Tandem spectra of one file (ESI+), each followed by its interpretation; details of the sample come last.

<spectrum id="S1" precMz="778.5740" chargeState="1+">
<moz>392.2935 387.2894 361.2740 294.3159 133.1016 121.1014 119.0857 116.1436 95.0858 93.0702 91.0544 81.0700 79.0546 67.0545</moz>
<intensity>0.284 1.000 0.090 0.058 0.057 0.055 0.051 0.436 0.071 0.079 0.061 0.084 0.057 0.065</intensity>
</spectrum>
Assigned ions: 387.2894 C25H39O3+, 361.2740 C23H37O3+, 116.1436 C7H18N+. Composition C45H81NO7P+; not identified further.

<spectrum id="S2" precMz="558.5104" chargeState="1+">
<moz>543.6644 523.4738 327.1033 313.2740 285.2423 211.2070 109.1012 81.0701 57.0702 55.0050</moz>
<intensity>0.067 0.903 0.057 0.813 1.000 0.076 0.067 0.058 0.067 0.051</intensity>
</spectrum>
Assigned ions: 523.4738 C33H63O4+, 313.2740 C19H37O3+, 285.2423 C17H33O3+, 109.1012 C8H13+. Lipid: DG 14:0_16:0 (C33H64O5, [M+NH4]+). The spectrum gives chain length, not branching or attachment site.

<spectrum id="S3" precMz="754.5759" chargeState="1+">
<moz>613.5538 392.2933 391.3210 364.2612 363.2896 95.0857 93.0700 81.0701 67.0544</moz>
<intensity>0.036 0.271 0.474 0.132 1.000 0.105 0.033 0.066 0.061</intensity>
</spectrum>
Peaks explained: 392.2933 C20H43NO4P+, 391.3210 C25H43O3+, 363.2896 C23H39O3+. Composition C43H81NO7P+; not identified further. Class: Glycerophospholipids.

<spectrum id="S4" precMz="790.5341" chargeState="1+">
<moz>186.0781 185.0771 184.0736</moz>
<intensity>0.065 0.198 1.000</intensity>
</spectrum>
Best ion formula, uncertain: C45H77NO8P+.

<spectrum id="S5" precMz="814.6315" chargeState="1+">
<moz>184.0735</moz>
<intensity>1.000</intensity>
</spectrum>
[M+H]+ of PC 38:2, C46H88NO8P.

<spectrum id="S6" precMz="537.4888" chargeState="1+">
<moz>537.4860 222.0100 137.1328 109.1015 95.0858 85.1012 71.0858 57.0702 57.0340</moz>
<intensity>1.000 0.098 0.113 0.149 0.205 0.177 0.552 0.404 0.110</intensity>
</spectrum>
Fragments: 137.1328 C10H17+, 109.1015 C8H13+, 95.0858 C7H11+, 85.1012 C6H13+, 71.0858 C5H11+, 57.0702 C4H9+. C34H65O4+ fits the precursor and fragments; [M+H]+ of C34H64O4. Structure not assigned.

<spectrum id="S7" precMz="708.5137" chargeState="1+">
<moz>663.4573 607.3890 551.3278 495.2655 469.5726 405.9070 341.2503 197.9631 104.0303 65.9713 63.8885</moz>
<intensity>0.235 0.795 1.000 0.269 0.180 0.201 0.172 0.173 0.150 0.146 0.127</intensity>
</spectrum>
No annotation.

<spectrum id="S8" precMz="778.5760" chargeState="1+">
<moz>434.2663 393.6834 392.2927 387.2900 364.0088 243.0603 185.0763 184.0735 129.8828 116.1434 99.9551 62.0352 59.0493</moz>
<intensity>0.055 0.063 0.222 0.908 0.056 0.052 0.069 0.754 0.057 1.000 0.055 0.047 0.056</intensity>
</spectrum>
Assigned ions: 387.2900 C25H39O3+, 116.1434 C7H18N+. Composition C45H81NO7P+; not identified further. Class: Glycerophospholipids.

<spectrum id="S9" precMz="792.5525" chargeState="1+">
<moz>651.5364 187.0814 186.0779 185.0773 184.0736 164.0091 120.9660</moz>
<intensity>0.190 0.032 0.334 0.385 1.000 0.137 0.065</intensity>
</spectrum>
Composition C43H80NNaO8P+; not identified further. Class: Glycerophospholipids. Another ion of the same compound would help confirm this.

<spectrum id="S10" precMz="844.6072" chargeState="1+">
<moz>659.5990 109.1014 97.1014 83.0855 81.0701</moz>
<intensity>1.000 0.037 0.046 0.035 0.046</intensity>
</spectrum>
Fragments: 659.5990 C43H79O4+, 81.0701 C6H9+. phosphatidylserine; PS 40:2; C46H86NO10P; [M+H]+. Only the total of carbons and double bonds is known.

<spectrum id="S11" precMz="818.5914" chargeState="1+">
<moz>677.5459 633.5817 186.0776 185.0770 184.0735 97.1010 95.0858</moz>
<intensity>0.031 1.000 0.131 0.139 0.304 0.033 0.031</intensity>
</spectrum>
Fragments are those of a phosphatidylserine. Mass fits PS 38:1, C44H84NO10P, as [M+H]+. Sum composition; the individual chains are not resolved.

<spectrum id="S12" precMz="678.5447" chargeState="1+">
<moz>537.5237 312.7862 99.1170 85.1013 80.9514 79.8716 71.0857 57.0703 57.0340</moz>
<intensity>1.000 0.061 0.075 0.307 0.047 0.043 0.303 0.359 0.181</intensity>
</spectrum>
Peaks explained: 537.5237 C35H69O3+, 99.1170 C7H15+, 85.1013 C6H13+, 71.0857 C5H11+, 57.0703 C4H9+, 57.0340 C3H5O+. Composition C37H77NO7P+; not identified further.

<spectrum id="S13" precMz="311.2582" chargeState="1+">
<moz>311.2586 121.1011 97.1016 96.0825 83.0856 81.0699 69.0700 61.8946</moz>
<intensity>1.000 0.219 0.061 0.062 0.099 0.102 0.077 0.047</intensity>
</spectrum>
Fragments: 121.1011 C9H13+, 83.0856 C6H11+, 81.0699 C6H9+, 69.0700 C5H9+. Composition C19H35O3+; not identified further. May be an in-source fragment.

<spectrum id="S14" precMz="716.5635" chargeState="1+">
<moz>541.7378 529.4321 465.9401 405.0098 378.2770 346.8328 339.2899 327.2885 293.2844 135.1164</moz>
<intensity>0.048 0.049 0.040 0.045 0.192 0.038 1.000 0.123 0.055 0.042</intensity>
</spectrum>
Main product ions: 378.2770 C19H41NO4P+, 339.2899 C21H39O3+. Composition C40H79NO7P+; not identified further. Class: Glycerophospholipids.

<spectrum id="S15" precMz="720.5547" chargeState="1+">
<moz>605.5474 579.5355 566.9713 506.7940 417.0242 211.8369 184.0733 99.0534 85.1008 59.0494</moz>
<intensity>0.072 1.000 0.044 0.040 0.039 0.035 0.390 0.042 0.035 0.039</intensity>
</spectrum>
Assigned ions: 579.5355 C37H71O4+, 184.0733 C5H15NO4P+. Composition C39H79NO8P+; not identified further.

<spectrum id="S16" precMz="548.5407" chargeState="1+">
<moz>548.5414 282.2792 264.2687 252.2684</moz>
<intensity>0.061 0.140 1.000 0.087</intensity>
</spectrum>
Assigned ions: 282.2792 C18H36NO+, 264.2687 C18H34N+, 252.2684 C17H34N+. Level 3: Cer 18:1;O2/18:0 | C36H71NO3 | [M+H-H2O]+.

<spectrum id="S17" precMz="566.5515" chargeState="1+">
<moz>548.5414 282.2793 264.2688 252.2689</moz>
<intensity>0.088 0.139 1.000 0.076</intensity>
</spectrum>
Fragments: 282.2793 C18H36NO+, 264.2688 C18H34N+. [M+H]+ of Cer 18:1;O2/18:0, C36H71NO3 (rule-based lipid annotation).

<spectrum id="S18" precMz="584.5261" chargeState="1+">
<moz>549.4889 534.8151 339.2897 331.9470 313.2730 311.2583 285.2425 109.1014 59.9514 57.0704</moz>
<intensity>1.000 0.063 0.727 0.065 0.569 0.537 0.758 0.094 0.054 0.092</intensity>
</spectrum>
Assigned ions: 549.4889 C35H65O4+, 339.2897 C21H39O3+, 313.2730 C19H37O3+, 285.2425 C17H33O3+. [M+NH4]+ of DG 32:1, C35H66O5 (rule-based lipid annotation). Only the total of carbons and double bonds is known.

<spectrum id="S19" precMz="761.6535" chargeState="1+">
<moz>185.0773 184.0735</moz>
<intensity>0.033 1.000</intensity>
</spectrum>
SM 38:0;O2, C43H89N2O6P, [M+H]+; sphingomyelin by its class-specific fragments. Only the total of carbons and double bonds is known.

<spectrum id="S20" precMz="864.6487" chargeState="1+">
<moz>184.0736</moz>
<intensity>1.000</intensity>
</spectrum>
Fragments are those of a phosphatidylcholine. Mass fits PC 42:5, C50H90NO8P, as [M+H]+.

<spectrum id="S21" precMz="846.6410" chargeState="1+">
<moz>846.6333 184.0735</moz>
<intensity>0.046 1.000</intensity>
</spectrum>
Level 3: PC O-42:7 | C50H88NO7P | [M+H]+.

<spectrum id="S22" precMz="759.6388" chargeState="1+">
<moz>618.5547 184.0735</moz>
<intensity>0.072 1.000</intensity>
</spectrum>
[M+H]+ of SM 38:1;O2, C43H87N2O6P.

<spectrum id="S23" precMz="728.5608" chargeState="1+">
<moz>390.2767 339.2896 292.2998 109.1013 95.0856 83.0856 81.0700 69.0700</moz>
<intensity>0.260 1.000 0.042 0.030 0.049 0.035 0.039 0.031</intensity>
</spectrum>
Composition C41H79NO7P+; not identified further.

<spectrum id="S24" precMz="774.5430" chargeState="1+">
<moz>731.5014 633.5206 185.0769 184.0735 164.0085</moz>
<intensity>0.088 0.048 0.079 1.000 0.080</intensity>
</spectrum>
Peaks explained: 731.5014 C43H72O7P+, 184.0735 C5H15NO4P+. Precursor ion composition C45H77NO7P+; no structure assigned.

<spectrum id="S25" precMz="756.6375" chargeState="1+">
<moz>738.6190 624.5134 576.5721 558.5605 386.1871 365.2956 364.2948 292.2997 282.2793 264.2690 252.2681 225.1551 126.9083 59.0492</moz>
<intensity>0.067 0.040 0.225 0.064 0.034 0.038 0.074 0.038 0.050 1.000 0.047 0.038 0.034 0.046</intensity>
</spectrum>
Main product ions: 576.5721 C38H74NO2+, 558.5605 C38H72NO+, 282.2793 C18H36NO+, 264.2690 C18H34N+, 252.2681 C17H34N+, 59.0492 C3H7O+. [M+H]+ of HexCer 18:1;O2/20:0, C44H85NO8 (rule-based lipid annotation). Double-bond positions are not determined.

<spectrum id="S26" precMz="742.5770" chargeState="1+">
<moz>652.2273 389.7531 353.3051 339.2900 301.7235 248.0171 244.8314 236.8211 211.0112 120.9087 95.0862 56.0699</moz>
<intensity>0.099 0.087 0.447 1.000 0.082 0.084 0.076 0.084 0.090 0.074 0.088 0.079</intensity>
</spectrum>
Assigned ions: 353.3051 C22H41O3+, 339.2900 C21H39O3+. Composition C42H81NO7P+; not identified further. Class: Glycerophospholipids.

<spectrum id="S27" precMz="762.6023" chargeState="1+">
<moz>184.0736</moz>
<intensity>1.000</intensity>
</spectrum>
C42H85NO8P+; most likely C42H84NO8P as [M+H]+. No structure assigned. Class: Glycerophospholipids.

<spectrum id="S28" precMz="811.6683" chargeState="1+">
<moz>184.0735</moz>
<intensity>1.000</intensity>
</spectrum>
[M+H]+ of SM 42:3;O2, C47H91N2O6P.

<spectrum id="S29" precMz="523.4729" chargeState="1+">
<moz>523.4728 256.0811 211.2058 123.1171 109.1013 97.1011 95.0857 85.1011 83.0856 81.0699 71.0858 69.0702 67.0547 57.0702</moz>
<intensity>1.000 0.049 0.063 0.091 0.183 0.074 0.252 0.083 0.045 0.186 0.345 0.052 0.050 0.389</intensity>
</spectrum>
Assigned ions: 71.0858 C5H11+, 57.0702 C4H9+. Composition C33H63O4+; not identified further.

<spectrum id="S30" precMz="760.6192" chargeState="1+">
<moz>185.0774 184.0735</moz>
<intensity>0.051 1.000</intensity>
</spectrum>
[M+H]+ of PC O-35:1, C43H86NO7P.

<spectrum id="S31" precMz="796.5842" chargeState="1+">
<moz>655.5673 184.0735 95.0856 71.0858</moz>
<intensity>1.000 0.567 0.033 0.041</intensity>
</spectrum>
Fragments: 655.5673 C43H75O4+, 184.0735 C5H15NO4P+, 71.0858 C5H11+. Composition C45H83NO8P+; not identified further.

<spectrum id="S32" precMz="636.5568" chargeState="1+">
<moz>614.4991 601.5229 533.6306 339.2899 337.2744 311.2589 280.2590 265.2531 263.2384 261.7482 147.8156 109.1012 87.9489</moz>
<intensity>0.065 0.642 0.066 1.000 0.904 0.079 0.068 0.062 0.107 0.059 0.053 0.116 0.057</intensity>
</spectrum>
Level 3: DG 18:1_18:2 | C39H70O5 | [M+NH4]+. Double-bond positions are not determined.

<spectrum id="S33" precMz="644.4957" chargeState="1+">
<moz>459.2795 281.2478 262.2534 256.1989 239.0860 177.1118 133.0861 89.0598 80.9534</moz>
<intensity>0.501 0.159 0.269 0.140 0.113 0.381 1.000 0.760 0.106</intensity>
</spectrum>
Peaks explained: 133.0861 C6H13O3+, 89.0598 C4H9O2+. Composition C32H70NO11+; not identified further.

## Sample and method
Source: Homo sapiens
Mass spectrometer: Thermo Q Exactive Orbitrap
Sample metadata: material: prostate cancer cells; genotype: THEM6 knockout 1 (CRISPR); extract: butanol-methanol 1:1; strain: 22Rv1; chromatography: Reversed phase; Acquity CSH C18 (100 x 2.1mm, 1.7um); condition: 22rv1_T6_KO1
Data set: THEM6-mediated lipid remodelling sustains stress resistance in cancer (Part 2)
